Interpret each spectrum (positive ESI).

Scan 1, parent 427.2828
5-30%	121.1010 [C9H13+] 107.0855 [C8H11+] 113.0959 [C7H13O+] 131.0853 [C10H11+] 119.0853 [C9H11+] 363.2669 [C26H35O+] 211.1486 [C16H19+] 169.1015 [C13H13+] 197.1321 [C15H17+] 223.1481 [C17H19+] 209.1329 [C16H17+] 173.0963 [C12H13O+] 183.1158 [C14H15+] 133.1015 [C10H13+] 391.2621 [C27H35O2+] 185.1319 [C14H17+] 135.1166 [C10H15+] 237.1636 [C18H21+] 269.1898 [C19H25O+] 195.1171 [C15H15+] 69.0703 [C5H9+] 67.0547 [C5H7+] 147.1171 [C11H15+] 155.0856 [C12H11+]
30-100%	409.2739 [C27H37O3+] 427.2827 [C27H39O4+ (precursor)] 381.2796 [C26H37O2+] 95.0854 [C7H11+] 81.0700 [C6H9+] 109.1012 [C8H13+] 251.1787 [C19H23+] 157.1011 [C12H13+] 145.1013 [C11H13+] 159.1169 [C12H15+] 171.1166 [C13H15+] 93.0699 [C7H9+]
Assignment: The ion is C27H39O4+. Retention time: 233 s.

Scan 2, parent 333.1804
0-5%	228.1255 286.1300 287.1996 227.1172 242.1403
5-30%	301.1540 [C17H21N2O3+] 302.1607 258.1676 245.1294 120.0809 [C8H10N+] 260.1527 243.1492 [C15H19N2O+] 162.0910 [C10H12NO+]
30-100%	257.1646 [C16H21N2O+] 333.1788 [C18H25N2O4+ (precursor)]
Assignment: Ion C18H25N2O4+, likely [M+H]+ of C18H24N2O4; structure open. Retention time: 231 s.

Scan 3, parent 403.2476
5-30%	339.2310 [C23H31O2+] 331.2076 93.0699 [C7H9+] 147.1171 [C11H15+] 159.1165 [C12H15+] 107.0856 [C8H11+] 171.1168 [C13H15+] 321.2202 [C23H29O+] 157.1010 [C12H13+] 145.1012 [C11H13+] 278.1031 95.0854 [C7H11+] 241.1212 [C16H17O2+] 121.1012 [C9H13+] 133.1013 [C10H13+] 105.0701 [C8H9+] 119.0851 [C9H11+] 273.1479 [C17H21O3+] 81.0699 [C6H9+] 109.1012 [C8H13+] 173.1323 [C13H17+] 173.0966 [C12H13O+] 201.1272 [C14H17O+] 227.1424 [C16H19O+] 255.1377 [C17H19O2+] 118.0497 185.1324 [C14H17+] 135.0806 [C9H11O+] 126.0913 143.0856 [C11H11+] 123.0804 [C8H11O+] 131.0854 [C10H11+]
30-100%	385.2362 [C24H33O4+] 367.2260 [C24H31O3+] 403.2446 [C24H35O5+ (precursor)] 349.2158 [C24H29O2+]
Assignment: The ion is C24H35O5+. Retention time: 233 s.

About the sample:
Organism: Rattus norvegicus
Mass spectrometer: maXis
Material: feces
Method: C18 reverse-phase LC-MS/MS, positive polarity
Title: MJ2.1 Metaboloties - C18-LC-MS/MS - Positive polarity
